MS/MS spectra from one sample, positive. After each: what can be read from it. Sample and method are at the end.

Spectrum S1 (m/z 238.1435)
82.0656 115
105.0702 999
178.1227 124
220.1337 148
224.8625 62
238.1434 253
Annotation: Likely formula C13H19NO3 ([M+H]+, ion C13H20NO3+). Retention 1.0 min.
Peak formulas, by exact mass: 238.1434 = C13H20NO3+ (precursor); 220.1337 = C13H18NO2+; 178.1227 = C11H16NO+; 105.0702 = C8H9+; 82.0656 = C5H8N+

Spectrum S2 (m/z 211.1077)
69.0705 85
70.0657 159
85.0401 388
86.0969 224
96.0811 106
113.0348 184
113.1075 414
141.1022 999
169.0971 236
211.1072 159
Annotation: The ion is C10H15N2O3+. Likely class: Carboxylic acids and derivatives. Retention 0.7 min.
Peak formulas, by exact mass: 211.1072 = C10H15N2O3+ (precursor); 169.0971 = C8H13N2O2+; 141.1022 = C7H13N2O+; 113.1075 = C6H13N2+; 113.0348 = C4H5N2O2+; 96.0811 = C6H10N+; 86.0969 = C5H12N+; 85.0401 = C3H5N2O+; 70.0657 = C4H8N+; 69.0705 = C5H9+

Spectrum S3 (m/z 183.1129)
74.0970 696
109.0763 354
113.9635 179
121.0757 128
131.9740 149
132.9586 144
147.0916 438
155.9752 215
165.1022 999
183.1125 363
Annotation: Tentative composition C9H15N2O2+. Retention 1.0 min.
Peak formulas, by exact mass: 183.1125 = C9H15N2O2+ (precursor); 165.1022 = C9H13N2O+; 147.0916 = C9H11N2+; 121.0757 = C7H9N2+; 109.0763 = C6H9N2+; 74.0970 = C4H12N+

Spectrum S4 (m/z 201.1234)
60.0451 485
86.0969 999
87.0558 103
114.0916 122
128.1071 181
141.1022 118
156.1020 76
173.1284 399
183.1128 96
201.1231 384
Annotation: Likely formula C9H16N2O3 ([M+H]+, ion C9H17N2O3+). Likely class: Carboxylic acids and derivatives. Retention 1.0 min.
Peak formulas, by exact mass: 201.1231 = C9H17N2O3+ (precursor); 183.1128 = C9H15N2O2+; 173.1284 = C8H17N2O2+; 156.1020 = C8H14NO2+; 141.1022 = C7H13N2O+; 128.1071 = C7H14NO+; 114.0916 = C6H12NO+; 87.0558 = C3H7N2O+; 86.0969 = C5H12N+; 60.0451 = C2H6NO+
Candidates, with the chance of each: CC(C)CC1N=C(O)C(CO)N=C1O as [M+H]+ 30%; Cyclo-(Ile-Ser), CCC(C)C1NC(=O)C(CO)NC1=O as [M+H]+ 14%; Serylleucine, CC(C)CC(NC(=O)C(N)CO)C(=O)O as [M+H-H2O]+ 5%; other 51%

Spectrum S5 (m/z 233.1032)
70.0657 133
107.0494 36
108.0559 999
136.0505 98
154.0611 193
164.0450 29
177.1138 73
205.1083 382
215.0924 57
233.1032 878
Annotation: Likely formula C11H12N4O2 ([M+H]+, ion C11H13N4O2+). Likely class: Carboxylic acids and derivatives. Retention 0.7 min.
Peak formulas, by exact mass: 233.1032 = C11H13N4O2+ (precursor); 215.0924 = C11H11N4O+; 205.1083 = C10H13N4O+; 154.0611 = C6H8N3O2+; 136.0505 = C6H6N3O+; 108.0559 = C5H6N3+; 70.0657 = C4H8N+
Candidates for C11H12N4O2 [M+H]+, with the chance of each: O=C1C(=Cc2cnc[nH]2)N=C(O)C2CCCN12 (in silico) 21%; other 79%

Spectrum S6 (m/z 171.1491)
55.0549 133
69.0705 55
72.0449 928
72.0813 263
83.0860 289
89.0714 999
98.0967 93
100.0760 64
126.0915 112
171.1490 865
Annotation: Likely formula C9H18N2O ([M+H]+, ion C9H19N2O+). Retention 0.6 min.
Peak formulas, by exact mass: 171.1490 = C9H19N2O+ (precursor); 126.0915 = C7H12NO+; 100.0760 = C5H10NO+; 98.0967 = C6H12N+; 89.0714 = C3H9N2O+; 83.0860 = C6H11+; 72.0813 = C4H10N+; 72.0449 = C3H6NO+; 69.0705 = C5H9+; 55.0549 = C4H7+
Candidates for C9H18N2O [M+H]+, with the chance of each: 3-Cyclohexyl-1,1-dimethylurea, CN(C)C(=O)NC1CCCCC1 38%; other 62%

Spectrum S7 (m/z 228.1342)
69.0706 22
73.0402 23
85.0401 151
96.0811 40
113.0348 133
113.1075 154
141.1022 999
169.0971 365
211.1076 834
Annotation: Likely formula C10H17N3O3 ([M+H]+, ion C10H18N3O3+). Likely class: Carboxylic acids and derivatives. Retention 0.9 min.
Peak formulas, by exact mass: 211.1076 = C10H15N2O3+; 169.0971 = C8H13N2O2+; 141.1022 = C7H13N2O+; 113.1075 = C6H13N2+; 113.0348 = C4H5N2O2+; 96.0811 = C6H10N+; 85.0401 = C3H5N2O+
Candidates for C10H17N3O3 [M+H]+, with the chance of each: Cordycedipeptide A, CCC(C)C1NC(=O)C(CC(N)=O)NC1=O 39%; CC(C)CC1NC(=O)C(CC(N)=O)NC1=O 20%; other 41%

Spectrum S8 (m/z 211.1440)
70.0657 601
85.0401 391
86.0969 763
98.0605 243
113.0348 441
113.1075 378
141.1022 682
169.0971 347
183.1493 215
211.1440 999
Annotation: Likely formula C11H18N2O2 ([M+H]+, ion C11H19N2O2+). Likely class: Carboxylic acids and derivatives. Retention 1.0 min.
Peak formulas, by exact mass: 211.1440 = C11H19N2O2+ (precursor); 183.1493 = C10H19N2O+; 169.0971 = C8H13N2O2+; 141.1022 = C7H13N2O+; 113.1075 = C6H13N2+; 113.0348 = C4H5N2O2+; 98.0605 = C5H8NO+; 86.0969 = C5H12N+; 85.0401 = C3H5N2O+; 70.0657 = C4H8N+
Candidates for C11H18N2O2 [M+H]+, with the chance of each: Cyclo(proline-leucine), CC(C)CC1NC(=O)C2CCCN2C1=O 22%; other 78%

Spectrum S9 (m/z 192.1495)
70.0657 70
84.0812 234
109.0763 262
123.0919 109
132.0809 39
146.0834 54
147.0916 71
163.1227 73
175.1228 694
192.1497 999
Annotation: Likely formula C11H17N3 ([M+H]+, ion C11H18N3+). Retention 0.7 min.
Peak formulas, by exact mass: 192.1497 = C11H18N3+ (precursor); 175.1228 = C11H15N2+; 163.1227 = C10H15N2+; 147.0916 = C9H11N2+; 132.0809 = C9H10N+; 123.0919 = C7H11N2+; 109.0763 = C6H9N2+; 84.0812 = C5H10N+; 70.0657 = C4H8N+

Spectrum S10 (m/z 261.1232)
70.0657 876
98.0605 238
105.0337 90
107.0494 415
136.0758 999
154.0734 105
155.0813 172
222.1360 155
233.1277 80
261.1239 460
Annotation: Putatively cyclo(tyrosyl-prolyl) (C14H16N2O3, [M+H]+): O=C1C(Cc2ccc(O)cc2)N=C(O)C2CCCN12. (Organic acids and derivatives / Carboxylic acids and derivatives). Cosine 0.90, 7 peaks. Retention 1.1 min.
Peak formulas, by exact mass: 261.1239 = C14H17N2O3+ (precursor); 233.1277 = C13H17N2O2+; 155.0813 = C7H11N2O2+ (piece *C1N=C(O)C2CCCN2C1=O); 154.0734 = C7H10N2O2+•; 136.0758 = C8H10NO+ tyrosine immonium; 107.0494 = C7H7O+ hydroxybenzyl; 98.0605 = C5H8NO+; 70.0657 = C4H8N+ pyrrolinium (proline/pyrrolidine immonium)

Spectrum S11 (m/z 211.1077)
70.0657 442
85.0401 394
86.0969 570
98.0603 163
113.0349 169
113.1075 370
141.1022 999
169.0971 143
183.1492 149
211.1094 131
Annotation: The ion is C10H15N2O3+. Likely class: Carboxylic acids and derivatives. Retention 0.9 min.
Peak formulas, by exact mass: 211.1094 = C10H15N2O3+ (precursor); 169.0971 = C8H13N2O2+; 141.1022 = C7H13N2O+; 113.1075 = C6H13N2+; 113.0349 = C4H5N2O2+; 98.0603 = C5H8NO+; 86.0969 = C5H12N+; 85.0401 = C3H5N2O+; 70.0657 = C4H8N+

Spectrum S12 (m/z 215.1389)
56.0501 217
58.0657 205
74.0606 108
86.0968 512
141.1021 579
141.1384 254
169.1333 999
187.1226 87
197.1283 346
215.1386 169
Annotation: Likely formula C10H18N2O3 ([M+H]+, ion C10H19N2O3+). Retention 0.6 min.
Peak formulas, by exact mass: 215.1386 = C10H19N2O3+ (precursor); 197.1283 = C10H17N2O2+; 169.1333 = C9H17N2O+; 141.1384 = C8H17N2+; 141.1021 = C7H13N2O+; 86.0968 = C5H12N+; 74.0606 = C3H8NO+; 58.0657 = C3H8N+; 56.0501 = C3H6N+
Candidates for C10H18N2O3 [M+H]+, with the chance of each: CC(C)CC1NC(=O)C(C(C)O)NC1=O 23%; 3-butan-2-yl-6-(1-hydroxyethyl)piperazine-2,5-dione, CCC(C)C1NC(=O)C(C(C)O)NC1=O (in silico) 10%; CC(C)CC1NC(C(C)C(=O)O)NC1=O 3%; other 64%

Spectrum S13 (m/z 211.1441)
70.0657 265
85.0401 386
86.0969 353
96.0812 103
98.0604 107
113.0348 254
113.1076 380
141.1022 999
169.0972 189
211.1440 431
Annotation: The ion is C11H19N2O2+. Likely class: Carboxylic acids and derivatives. Retention 0.9 min.
Peak formulas, by exact mass: 211.1440 = C11H19N2O2+ (precursor); 169.0972 = C8H13N2O2+; 141.1022 = C7H13N2O+; 113.1076 = C6H13N2+; 113.0348 = C4H5N2O2+; 98.0604 = C5H8NO+; 96.0812 = C6H10N+; 86.0969 = C5H12N+; 85.0401 = C3H5N2O+; 70.0657 = C4H8N+

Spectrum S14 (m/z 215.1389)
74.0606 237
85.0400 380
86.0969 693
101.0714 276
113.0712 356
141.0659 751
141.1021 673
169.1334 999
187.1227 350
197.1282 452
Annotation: Likely formula C10H18N2O3 ([M+H]+, ion C10H19N2O3+). Retention 0.8 min.
Peak formulas, by exact mass: 197.1282 = C10H17N2O2+; 169.1334 = C9H17N2O+; 141.1021 = C7H13N2O+; 141.0659 = C6H9N2O2+; 113.0712 = C5H9N2O+; 101.0714 = C4H9N2O+; 86.0969 = C5H12N+; 85.0400 = C3H5N2O+; 74.0606 = C3H8NO+
Candidates for C10H18N2O3 [M+H]+, with the chance of each: CC(C)CC1NC(=O)C(C(C)O)NC1=O 16%; 3-butan-2-yl-6-(1-hydroxyethyl)piperazine-2,5-dione, CCC(C)C1NC(=O)C(C(C)O)NC1=O (in silico) 10%; other 74%

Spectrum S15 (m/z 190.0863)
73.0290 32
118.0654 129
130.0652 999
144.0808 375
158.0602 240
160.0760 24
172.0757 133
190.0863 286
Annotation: Likely formula C11H11NO2 ([M+H]+, ion C11H12NO2+). Likely class: Indoles and derivatives. Retention 0.9 min.
Peak formulas, by exact mass: 190.0863 = C11H12NO2+ (precursor); 172.0757 = C11H10NO+; 158.0602 = C10H8NO+; 144.0808 = C10H10N+; 130.0652 = C9H8N+; 118.0654 = C8H8N+
Candidates for C11H11NO2 [M+H]+, with the chance of each: 2-hydroxy-3-(1H-indol-3-yl)propanal, O=CC(O)Cc1c[nH]c2ccccc12 20%; 2-hydroxy-3-(1H-indol-2-yl)propanal, O=CC(O)Cc1cc2ccccc2[nH]1 5%; other 75%

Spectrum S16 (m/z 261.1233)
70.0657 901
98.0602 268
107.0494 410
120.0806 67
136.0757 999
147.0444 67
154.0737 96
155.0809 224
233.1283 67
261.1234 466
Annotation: Level 2: cyclo(tyrosyl-prolyl) | C14H16N2O3 | [M+H]+ | O=C1C(Cc2ccc(O)cc2)N=C(O)C2CCCN12. Belongs to Carboxylic acids and derivatives. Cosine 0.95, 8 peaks. Retention 0.8 min.
Peak formulas, by exact mass: 261.1234 = C14H17N2O3+ (precursor); 233.1283 = C13H17N2O2+; 155.0809 = C7H11N2O2+ (piece *C1N=C(O)C2CCCN2C1=O); 147.0444 = C9H7O2+; 136.0757 = C8H10NO+ tyrosine immonium; 107.0494 = C7H7O+ hydroxybenzyl; 98.0602 = C5H8NO+; 70.0657 = C4H8N+ pyrrolinium (proline/pyrrolidine immonium)

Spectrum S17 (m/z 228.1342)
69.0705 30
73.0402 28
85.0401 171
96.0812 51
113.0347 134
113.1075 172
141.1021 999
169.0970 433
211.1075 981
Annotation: Likely formula C10H17N3O3 ([M+H]+, ion C10H18N3O3+). Likely class: Carboxylic acids and derivatives. Retention 0.7 min.
Peak formulas, by exact mass: 211.1075 = C10H15N2O3+; 169.0970 = C8H13N2O2+; 141.1021 = C7H13N2O+; 113.1075 = C6H13N2+; 113.0347 = C4H5N2O2+; 96.0812 = C6H10N+; 85.0401 = C3H5N2O+
Candidates for C10H17N3O3 [M+H]+, with the chance of each: Cordycedipeptide A, CCC(C)C1NC(=O)C(CC(N)=O)NC1=O 39%; CC(C)CC1NC(=O)C(CC(N)=O)NC1=O 20%; other 41%

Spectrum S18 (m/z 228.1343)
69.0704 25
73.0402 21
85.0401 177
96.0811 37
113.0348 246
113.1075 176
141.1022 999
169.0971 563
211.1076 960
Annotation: Likely formula C10H17N3O3 ([M+H]+, ion C10H18N3O3+). Likely class: Carboxylic acids and derivatives. Retention 0.9 min.
Peak formulas, by exact mass: 211.1076 = C10H15N2O3+; 169.0971 = C8H13N2O2+; 141.1022 = C7H13N2O+; 113.1075 = C6H13N2+; 113.0348 = C4H5N2O2+; 85.0401 = C3H5N2O+
Candidates for C10H17N3O3 [M+H]+, with the chance of each: Cordycedipeptide A, CCC(C)C1NC(=O)C(CC(N)=O)NC1=O 39%; CC(C)CC1NC(=O)C(CC(N)=O)NC1=O 20%; other 41%

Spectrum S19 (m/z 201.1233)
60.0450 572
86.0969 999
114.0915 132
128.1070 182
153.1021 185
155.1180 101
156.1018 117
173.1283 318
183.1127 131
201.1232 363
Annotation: Likely formula C9H16N2O3 ([M+H]+, ion C9H17N2O3+). Likely class: Carboxylic acids and derivatives. Retention 0.5 min.
Peak formulas, by exact mass: 201.1232 = C9H17N2O3+ (precursor); 183.1127 = C9H15N2O2+; 173.1283 = C8H17N2O2+; 156.1018 = C8H14NO2+; 155.1180 = C8H15N2O+; 153.1021 = C8H13N2O+; 128.1070 = C7H14NO+; 114.0915 = C6H12NO+; 86.0969 = C5H12N+; 60.0450 = C2H6NO+
Candidates, with the chance of each: CC(C)CC1N=C(O)C(CO)N=C1O as [M+H]+ 30%; Cyclo-(Ile-Ser), CCC(C)C1NC(=O)C(CO)NC1=O as [M+H]+ 14%; Serylleucine, CC(C)CC(NC(=O)C(N)CO)C(=O)O as [M+H-H2O]+ 5%; other 51%

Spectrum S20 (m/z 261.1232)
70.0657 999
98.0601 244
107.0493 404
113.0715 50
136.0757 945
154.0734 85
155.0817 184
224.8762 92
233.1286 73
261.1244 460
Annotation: [M+H]+, C14H16N2O3, O=C1C(Cc2ccc(O)cc2)N=C(O)C2CCCN12, cyclo(tyrosyl-prolyl) [level 2]. (Organic acids and derivatives / Carboxylic acids and derivatives). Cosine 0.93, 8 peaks. Retention 0.6 min.
Peak formulas, by exact mass: 261.1244 = C14H17N2O3+ (precursor); 233.1286 = C13H17N2O2+; 155.0817 = C7H11N2O2+ (piece *C1N=C(O)C2CCCN2C1=O); 136.0757 = C8H10NO+ tyrosine immonium; 113.0715 = C5H9N2O+; 107.0493 = C7H7O+ hydroxybenzyl; 98.0601 = C5H8NO+; 70.0657 = C4H8N+ pyrrolinium (proline/pyrrolidine immonium)

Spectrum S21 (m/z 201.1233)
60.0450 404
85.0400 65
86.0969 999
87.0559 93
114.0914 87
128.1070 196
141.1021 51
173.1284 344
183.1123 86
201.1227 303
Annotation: Likely formula C9H16N2O3 ([M+H]+, ion C9H17N2O3+). Likely class: Carboxylic acids and derivatives. Retention 0.9 min.
Peak formulas, by exact mass: 201.1227 = C9H17N2O3+ (precursor); 183.1123 = C9H15N2O2+; 173.1284 = C8H17N2O2+; 141.1021 = C7H13N2O+; 128.1070 = C7H14NO+; 114.0914 = C6H12NO+; 87.0559 = C3H7N2O+; 86.0969 = C5H12N+; 85.0400 = C3H5N2O+; 60.0450 = C2H6NO+
Candidates, with the chance of each: CC(C)CC1N=C(O)C(CO)N=C1O as [M+H]+ 30%; Cyclo-(Ile-Ser), CCC(C)C1NC(=O)C(CO)NC1=O as [M+H]+ 14%; Serylleucine, CC(C)CC(NC(=O)C(N)CO)C(=O)O as [M+H-H2O]+ 5%; other 51%

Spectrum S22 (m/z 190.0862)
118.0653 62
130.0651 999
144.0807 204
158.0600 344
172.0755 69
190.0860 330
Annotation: Likely formula C11H11NO2 ([M+H]+, ion C11H12NO2+). Likely class: Indoles and derivatives. Retention 0.9 min.
Peak formulas, by exact mass: 190.0860 = C11H12NO2+ (precursor); 172.0755 = C11H10NO+; 158.0600 = C10H8NO+; 144.0807 = C10H10N+; 130.0651 = C9H8N+; 118.0653 = C8H8N+
Candidates for C11H11NO2 [M+H]+, with the chance of each: 2-hydroxy-3-(1H-indol-3-yl)propanal, O=CC(O)Cc1c[nH]c2ccccc12 19%; 2-hydroxy-3-(1H-indol-2-yl)propanal, O=CC(O)Cc1cc2ccccc2[nH]1 5%; other 76%

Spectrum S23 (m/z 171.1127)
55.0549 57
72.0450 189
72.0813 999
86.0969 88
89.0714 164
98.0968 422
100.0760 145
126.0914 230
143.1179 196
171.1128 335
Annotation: The ion is C8H15N2O2+. Likely class: Carboxylic acids and derivatives. Retention 0.8 min.
Peak formulas, by exact mass: 171.1128 = C8H15N2O2+ (precursor); 143.1179 = C7H15N2O+; 126.0914 = C7H12NO+; 100.0760 = C5H10NO+; 98.0968 = C6H12N+; 89.0714 = C3H9N2O+; 86.0969 = C5H12N+; 72.0813 = C4H10N+; 72.0450 = C3H6NO+; 55.0549 = C4H7+

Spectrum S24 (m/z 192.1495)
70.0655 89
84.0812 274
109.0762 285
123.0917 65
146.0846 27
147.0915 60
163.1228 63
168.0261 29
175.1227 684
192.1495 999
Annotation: Likely formula C11H17N3 ([M+H]+, ion C11H18N3+). Retention 0.8 min.
Peak formulas, by exact mass: 192.1495 = C11H18N3+ (precursor); 175.1227 = C11H15N2+; 163.1228 = C10H15N2+; 147.0915 = C9H11N2+; 123.0917 = C7H11N2+; 109.0762 = C6H9N2+; 84.0812 = C5H10N+; 70.0655 = C4H8N+

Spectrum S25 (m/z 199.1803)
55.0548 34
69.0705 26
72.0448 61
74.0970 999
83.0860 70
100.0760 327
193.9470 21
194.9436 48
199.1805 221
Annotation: Likely formula C11H22N2O ([M+H]+, ion C11H23N2O+). Likely class: Organic carbonic acids and derivatives. Retention 0.7 min.
Peak formulas, by exact mass: 199.1805 = C11H23N2O+ (precursor); 100.0760 = C5H10NO+; 83.0860 = C6H11+; 74.0970 = C4H12N+; 72.0448 = C3H6NO+
Candidates for C11H22N2O [M+H]+, with the chance of each: 3-cyclohexyl-1,1-diethylurea, CCN(CC)C(=O)NC1CCCCC1 20%; other 80%

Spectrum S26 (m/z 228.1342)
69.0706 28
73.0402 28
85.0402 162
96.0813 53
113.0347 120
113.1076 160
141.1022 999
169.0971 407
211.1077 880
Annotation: Likely formula C10H17N3O3 ([M+H]+, ion C10H18N3O3+). Likely class: Carboxylic acids and derivatives. Retention 0.8 min.
Peak formulas, by exact mass: 211.1077 = C10H15N2O3+; 169.0971 = C8H13N2O2+; 141.1022 = C7H13N2O+; 113.1076 = C6H13N2+; 113.0347 = C4H5N2O2+; 96.0813 = C6H10N+; 85.0402 = C3H5N2O+
Candidates for C10H17N3O3 [M+H]+, with the chance of each: Cordycedipeptide A, CCC(C)C1NC(=O)C(CC(N)=O)NC1=O 39%; CC(C)CC1NC(=O)C(CC(N)=O)NC1=O 20%; other 41%

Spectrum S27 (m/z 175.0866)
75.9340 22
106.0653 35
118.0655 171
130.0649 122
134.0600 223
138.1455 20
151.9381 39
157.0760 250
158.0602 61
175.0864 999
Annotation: The ion is C10H11N2O+. May be an in-source fragment. Retention 0.9 min.
Peak formulas, by exact mass: 175.0864 = C10H11N2O+ (precursor); 158.0602 = C10H8NO+; 157.0760 = C10H9N2+; 134.0600 = C8H8NO+; 130.0649 = C9H8N+; 118.0655 = C8H8N+; 106.0653 = C7H8N+

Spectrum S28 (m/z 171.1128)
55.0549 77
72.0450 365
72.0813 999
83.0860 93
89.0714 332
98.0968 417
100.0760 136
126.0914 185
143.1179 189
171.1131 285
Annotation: The ion is C8H15N2O2+. Likely class: Carboxylic acids and derivatives. Retention 0.8 min.
Peak formulas, by exact mass: 171.1131 = C8H15N2O2+ (precursor); 143.1179 = C7H15N2O+; 126.0914 = C7H12NO+; 100.0760 = C5H10NO+; 98.0968 = C6H12N+; 89.0714 = C3H9N2O+; 83.0860 = C6H11+; 72.0813 = C4H10N+; 72.0450 = C3H6NO+; 55.0549 = C4H7+

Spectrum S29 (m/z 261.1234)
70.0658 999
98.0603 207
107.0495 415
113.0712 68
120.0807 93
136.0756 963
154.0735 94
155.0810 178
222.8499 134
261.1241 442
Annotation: C14H16N2O3, seen as [M+H]+. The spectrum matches cyclo(tyrosyl-prolyl), O=C1C(Cc2ccc(O)cc2)N=C(O)C2CCCN12 (MSI level 2). Compound class: Organic acids and derivatives / Carboxylic acids and derivatives. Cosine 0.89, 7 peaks. Retention 1.0 min.
Peak formulas, by exact mass: 261.1241 = C14H17N2O3+ (precursor); 155.0810 = C7H11N2O2+ (piece *C1N=C(O)C2CCCN2C1=O); 136.0756 = C8H10NO+ tyrosine immonium; 113.0712 = C5H9N2O+; 107.0495 = C7H7O+ hydroxybenzyl; 98.0603 = C5H8NO+; 70.0658 = C4H8N+ pyrrolinium (proline/pyrrolidine immonium)

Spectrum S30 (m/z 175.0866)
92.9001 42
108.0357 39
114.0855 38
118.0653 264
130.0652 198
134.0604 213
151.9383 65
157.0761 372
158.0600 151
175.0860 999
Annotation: The ion is C10H11N2O+. May be an in-source fragment. Retention 0.8 min.
Peak formulas, by exact mass: 175.0860 = C10H11N2O+ (precursor); 158.0600 = C10H8NO+; 157.0761 = C10H9N2+; 134.0604 = C8H8NO+; 130.0652 = C9H8N+; 118.0653 = C8H8N+

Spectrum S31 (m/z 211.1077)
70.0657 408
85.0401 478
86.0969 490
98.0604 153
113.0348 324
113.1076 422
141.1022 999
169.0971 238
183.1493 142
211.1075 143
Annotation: The ion is C10H15N2O3+. Likely class: Carboxylic acids and derivatives. Retention 0.9 min.
Peak formulas, by exact mass: 211.1075 = C10H15N2O3+ (precursor); 169.0971 = C8H13N2O2+; 141.1022 = C7H13N2O+; 113.1076 = C6H13N2+; 113.0348 = C4H5N2O2+; 98.0604 = C5H8NO+; 86.0969 = C5H12N+; 85.0401 = C3H5N2O+; 70.0657 = C4H8N+

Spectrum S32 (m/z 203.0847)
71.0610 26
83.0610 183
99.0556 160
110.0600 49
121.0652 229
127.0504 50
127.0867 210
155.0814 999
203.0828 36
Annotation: The ion is C8H15N2O2S+. Retention 0.8 min.
Peak formulas, by exact mass: 203.0828 = C8H15N2O2S+ (precursor); 155.0814 = C7H11N2O2+; 127.0867 = C6H11N2O+; 127.0504 = C5H7N2O2+; 121.0652 = C8H9O+; 110.0600 = C6H8NO+; 99.0556 = C4H7N2O+; 83.0610 = C4H7N2+

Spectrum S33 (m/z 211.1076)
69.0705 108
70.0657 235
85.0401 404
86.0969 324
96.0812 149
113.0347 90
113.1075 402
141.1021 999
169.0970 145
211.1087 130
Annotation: The ion is C10H15N2O3+. Likely class: Carboxylic acids and derivatives. Retention 0.6 min.
Peak formulas, by exact mass: 211.1087 = C10H15N2O3+ (precursor); 169.0970 = C8H13N2O2+; 141.1021 = C7H13N2O+; 113.1075 = C6H13N2+; 113.0347 = C4H5N2O2+; 96.0812 = C6H10N+; 86.0969 = C5H12N+; 85.0401 = C3H5N2O+; 70.0657 = C4H8N+; 69.0705 = C5H9+

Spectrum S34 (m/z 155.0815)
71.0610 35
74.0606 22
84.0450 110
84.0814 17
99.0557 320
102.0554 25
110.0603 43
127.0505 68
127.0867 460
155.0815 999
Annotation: The ion is C7H11N2O2+. Retention 1.0 min.
Peak formulas, by exact mass: 155.0815 = C7H11N2O2+ (precursor); 127.0867 = C6H11N2O+; 127.0505 = C5H7N2O2+; 110.0603 = C6H8NO+; 102.0554 = C4H8NO2+; 99.0557 = C4H7N2O+; 84.0450 = C4H6NO+; 74.0606 = C3H8NO+; 71.0610 = C3H7N2+

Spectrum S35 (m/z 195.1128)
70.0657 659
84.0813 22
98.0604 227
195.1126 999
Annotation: The ion is C10H15N2O2+. Retention 0.7 min.
Peak formulas, by exact mass: 195.1126 = C10H15N2O2+ (precursor); 98.0604 = C5H8NO+; 70.0657 = C4H8N+

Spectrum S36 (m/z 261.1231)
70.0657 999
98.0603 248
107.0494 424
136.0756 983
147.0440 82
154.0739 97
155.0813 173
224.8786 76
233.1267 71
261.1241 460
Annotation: Level 2: cyclo(tyrosyl-prolyl) | C14H16N2O3 | [M+H]+ | O=C1C(Cc2ccc(O)cc2)N=C(O)C2CCCN12. Class: Carboxylic acids and derivatives. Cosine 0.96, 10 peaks. Retention 0.7 min.
Peak formulas, by exact mass: 261.1241 = C14H17N2O3+ (precursor); 155.0813 = C7H11N2O2+ (piece *C1N=C(O)C2CCCN2C1=O); 147.0440 = C9H7O2+; 136.0756 = C8H10NO+ tyrosine immonium; 107.0494 = C7H7O+ hydroxybenzyl; 98.0603 = C5H8NO+; 70.0657 = C4H8N+ pyrrolinium (proline/pyrrolidine immonium)

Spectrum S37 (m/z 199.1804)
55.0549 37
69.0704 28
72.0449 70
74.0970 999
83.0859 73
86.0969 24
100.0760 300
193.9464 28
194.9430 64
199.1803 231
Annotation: Likely formula C11H22N2O ([M+H]+, ion C11H23N2O+). Likely class: Organic carbonic acids and derivatives. Retention 0.8 min.
Peak formulas, by exact mass: 199.1803 = C11H23N2O+ (precursor); 100.0760 = C5H10NO+; 83.0859 = C6H11+; 74.0970 = C4H12N+; 72.0449 = C3H6NO+
Candidates for C11H22N2O [M+H]+, with the chance of each: 3-cyclohexyl-1,1-diethylurea, CCN(CC)C(=O)NC1CCCCC1 20%; other 80%

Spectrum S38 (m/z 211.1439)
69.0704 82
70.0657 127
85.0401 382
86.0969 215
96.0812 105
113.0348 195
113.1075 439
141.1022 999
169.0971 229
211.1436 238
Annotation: The ion is C11H19N2O2+. Likely class: Carboxylic acids and derivatives. Retention 0.6 min.
Peak formulas, by exact mass: 211.1436 = C11H19N2O2+ (precursor); 169.0971 = C8H13N2O2+; 141.1022 = C7H13N2O+; 113.1075 = C6H13N2+; 113.0348 = C4H5N2O2+; 96.0812 = C6H10N+; 86.0969 = C5H12N+; 85.0401 = C3H5N2O+; 70.0657 = C4H8N+; 69.0704 = C5H9+

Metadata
Source: Escherichia coli
MS platform: Q Exactive HF
Preparation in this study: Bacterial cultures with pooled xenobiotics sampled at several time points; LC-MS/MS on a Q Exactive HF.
Time: time point 9
Method: Q Exactive HF
Study: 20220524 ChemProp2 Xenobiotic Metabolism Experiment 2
